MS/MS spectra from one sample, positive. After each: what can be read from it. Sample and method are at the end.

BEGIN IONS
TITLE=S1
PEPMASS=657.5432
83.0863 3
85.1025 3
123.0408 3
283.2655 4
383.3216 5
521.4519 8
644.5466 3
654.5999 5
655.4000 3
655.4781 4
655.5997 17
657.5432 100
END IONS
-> No confident match or formula. Eluted at 11.6 min.

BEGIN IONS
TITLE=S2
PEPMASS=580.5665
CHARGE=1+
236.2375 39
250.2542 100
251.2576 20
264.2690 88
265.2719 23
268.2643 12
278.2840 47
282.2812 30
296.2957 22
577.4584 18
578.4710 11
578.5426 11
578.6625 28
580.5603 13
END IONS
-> Level 3: Cer 37:1;O2 | C37H73NO3 | [M+H]+. Eluted at 11.9 min.
Fragment ions: 236.2375 = C16H30N+; 250.2542 = C17H32N+; 264.2690 = C18H34N+; 268.2643 = C17H34NO+; 278.2840 = C19H36N+; 282.2812 = C18H36NO+; 296.2957 = C19H38NO+

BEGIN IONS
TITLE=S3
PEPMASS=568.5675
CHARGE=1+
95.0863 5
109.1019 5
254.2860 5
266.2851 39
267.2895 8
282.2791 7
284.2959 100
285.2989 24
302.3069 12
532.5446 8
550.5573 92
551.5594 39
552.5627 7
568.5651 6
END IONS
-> Level 3: C36H73NO3 | [M+H]+ | Cer 36:0;O2 or isomer. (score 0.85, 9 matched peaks). Eluted at 11.8 min.
Fragment ions: 266.2851 = C18H36N+; 284.2959 = C18H38NO+; 302.3069 = C18H40NO2+; 532.5446 = C36H70NO+ loss of 2 H2O; 550.5573 = C36H72NO2+ loss of H2O; 568.5651 = C36H74NO3+ precursor

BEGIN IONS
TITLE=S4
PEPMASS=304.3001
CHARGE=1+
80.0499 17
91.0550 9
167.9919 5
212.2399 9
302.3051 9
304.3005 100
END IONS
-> Composition C21H38N+; not identified further. Eluted at 12.0 min.
Fragment ions: 80.0499 = C5H6N+; 91.0550 = C7H7+; 304.3005 = C21H38N+ precursor

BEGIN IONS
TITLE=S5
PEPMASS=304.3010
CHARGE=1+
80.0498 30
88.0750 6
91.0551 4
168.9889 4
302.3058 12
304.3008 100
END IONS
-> Composition C21H38N+; not identified further. Eluted at 11.4 min.
Fragment ions: 80.0498 = C5H6N+; 91.0551 = C7H7+; 304.3008 = C21H38N+ precursor

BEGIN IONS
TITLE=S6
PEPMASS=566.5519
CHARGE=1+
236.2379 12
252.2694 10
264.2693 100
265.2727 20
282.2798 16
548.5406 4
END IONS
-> Head-group and chain ions give ceramide: Cer 18:1;O2/18:0, C36H71NO3, [M+H]+. Double-bond positions are not determined. Eluted at 11.4 min.
Fragment ions: 236.2379 = C16H30N+; 252.2694 = C17H34N+; 264.2693 = C18H34N+; 282.2798 = C18H36NO+; 548.5406 = C36H70NO2+ loss of H2O

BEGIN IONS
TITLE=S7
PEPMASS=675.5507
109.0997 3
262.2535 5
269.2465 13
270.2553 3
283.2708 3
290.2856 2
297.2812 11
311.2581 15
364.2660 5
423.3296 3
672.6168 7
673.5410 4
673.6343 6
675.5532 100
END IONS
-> Unknown. Eluted at 11.6 min.

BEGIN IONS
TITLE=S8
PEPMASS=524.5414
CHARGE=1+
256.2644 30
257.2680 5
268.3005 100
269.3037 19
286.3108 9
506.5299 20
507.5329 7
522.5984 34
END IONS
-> Ion C34H70NO2+, likely [M+H]+ of C34H69NO2; structure open. Eluted at 11.5 min.
Possible structures for C34H69NO2 [M+H]+ (probability): 30% N-[(2S,3R)-3-hydroxyoctadecan-2-yl]hexadecanamide, CCCCCCCCCCCCCCCC(=O)NC(C)C(O)CCCCCCCCCCCCCCC; 70% other
Fragment ions: 256.2644 = C16H34NO+; 268.3005 = C18H38N+; 286.3108 = C18H40NO+; 506.5299 = C34H68NO+ loss of H2O

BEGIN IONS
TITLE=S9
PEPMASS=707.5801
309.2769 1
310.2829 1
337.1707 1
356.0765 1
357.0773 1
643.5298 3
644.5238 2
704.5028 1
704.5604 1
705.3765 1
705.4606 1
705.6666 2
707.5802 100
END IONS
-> Unassigned. Eluted at 11.7 min.

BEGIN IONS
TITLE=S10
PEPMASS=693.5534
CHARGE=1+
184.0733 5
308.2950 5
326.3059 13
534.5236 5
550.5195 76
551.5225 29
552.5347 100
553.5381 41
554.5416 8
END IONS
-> Composition C37H78N2O7P+; not identified further. Class: Organic phosphoric acids and derivatives. Eluted at 12.2 min.
Fragment ions: 184.0733 = C5H15NO4P+; 308.2950 = C20H38NO+; 326.3059 = C20H40NO2+; 534.5236 = C35H68NO2+; 550.5195 = C35H68NO3+; 552.5347 = C35H70NO3+

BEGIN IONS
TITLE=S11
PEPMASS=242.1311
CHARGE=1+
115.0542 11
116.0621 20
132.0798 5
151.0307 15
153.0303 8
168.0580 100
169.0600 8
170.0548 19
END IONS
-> threo-Dihydrobupropion, CC(NC(C)(C)C)C(O)c1cccc(Cl)c1 or a close isomer (C13H20ClNO, [M+H]+). Class: Benzene and substituted derivatives. Eluted at 12.0 min.
Possible structures for C13H20ClNO [M+H]+ (probability): 46% threo-Dihydrobupropion, CC(NC(C)(C)C)C(O)c1cccc(Cl)c1; 54% other
Fragment ions: 115.0542 = C9H7+; 116.0621 = C9H8+•; 168.0580 = C9H11ClN+ loss of C4H10O

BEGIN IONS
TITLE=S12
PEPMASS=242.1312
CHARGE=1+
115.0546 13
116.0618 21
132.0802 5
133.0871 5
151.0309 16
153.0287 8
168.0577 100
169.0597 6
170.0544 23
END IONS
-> threo-Dihydrobupropion, CC(NC(C)(C)C)C(O)c1cccc(Cl)c1 or a close isomer (C13H20ClNO, [M+H]+). Eluted at 11.4 min.
Possible structures for C13H20ClNO [M+H]+ (probability): 46% threo-Dihydrobupropion, CC(NC(C)(C)C)C(O)c1cccc(Cl)c1; 54% other
Fragment ions: 115.0546 = C9H7+; 116.0618 = C9H8+•; 132.0802 = C9H10N+; 168.0577 = C9H11ClN+ loss of C4H10O

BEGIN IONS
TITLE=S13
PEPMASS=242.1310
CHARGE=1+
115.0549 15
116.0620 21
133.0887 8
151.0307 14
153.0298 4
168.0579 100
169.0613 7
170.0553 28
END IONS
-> threo-Dihydrobupropion, CC(NC(C)(C)C)C(O)c1cccc(Cl)c1 or a close isomer (C13H20ClNO, [M+H]+). Class: Benzene and substituted derivatives. Eluted at 11.5 min.
Possible structures for C13H20ClNO [M+H]+ (probability): 46% threo-Dihydrobupropion, CC(NC(C)(C)C)C(O)c1cccc(Cl)c1; 54% other
Fragment ions: 115.0549 = C9H7+; 116.0620 = C9H8+•; 168.0579 = C9H11ClN+ loss of C4H10O

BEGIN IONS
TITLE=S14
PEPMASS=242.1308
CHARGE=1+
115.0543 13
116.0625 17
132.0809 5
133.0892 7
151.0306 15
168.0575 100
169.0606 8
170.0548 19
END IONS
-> threo-Dihydrobupropion, CC(NC(C)(C)C)C(O)c1cccc(Cl)c1 or a close isomer (C13H20ClNO, [M+H]+). Eluted at 12.0 min.
Possible structures for C13H20ClNO [M+H]+ (probability): 46% threo-Dihydrobupropion, CC(NC(C)(C)C)C(O)c1cccc(Cl)c1; 54% other
Fragment ions: 115.0543 = C9H7+; 116.0625 = C9H8+•; 132.0809 = C9H10N+; 168.0575 = C9H11ClN+ loss of C4H10O

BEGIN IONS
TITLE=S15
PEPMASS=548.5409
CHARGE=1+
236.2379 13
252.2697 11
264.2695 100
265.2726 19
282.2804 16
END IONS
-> [M+H-H2O]+ of Cer 18:1;O2/18:0, C36H71NO3 (rule-based lipid annotation). Double-bond positions are not determined. Eluted at 11.4 min.
Fragment ions: 236.2379 = C16H30N+; 252.2697 = C17H34N+; 264.2695 = C18H34N+; 282.2804 = C18H36NO+

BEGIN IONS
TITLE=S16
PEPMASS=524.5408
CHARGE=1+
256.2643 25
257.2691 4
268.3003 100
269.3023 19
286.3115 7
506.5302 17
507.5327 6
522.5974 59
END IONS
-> Ion C34H70NO2+, likely [M+H]+ of C34H69NO2; structure open. Eluted at 11.6 min.
Possible structures for C34H69NO2 [M+H]+ (probability): 30% N-[(2S,3R)-3-hydroxyoctadecan-2-yl]hexadecanamide, CCCCCCCCCCCCCCCC(=O)NC(C)C(O)CCCCCCCCCCCCCCC; 70% other
Fragment ions: 256.2643 = C16H34NO+; 268.3003 = C18H38N+; 286.3115 = C18H40NO+; 506.5302 = C34H68NO+ loss of H2O

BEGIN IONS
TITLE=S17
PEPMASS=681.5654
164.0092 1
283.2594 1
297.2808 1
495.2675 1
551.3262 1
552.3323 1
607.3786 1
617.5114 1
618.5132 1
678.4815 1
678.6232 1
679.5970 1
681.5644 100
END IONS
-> No confident match or formula. Eluted at 11.7 min.

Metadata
Organism or sample type: Homo sapiens
Mass spectrometer: maXis
Preparation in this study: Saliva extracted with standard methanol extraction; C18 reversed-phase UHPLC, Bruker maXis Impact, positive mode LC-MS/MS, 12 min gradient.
Sample: material: saliva; extract: methanol; time: time point 1; treatment: before tooth brushing
Data set: SEED - Saliva Metabolomics
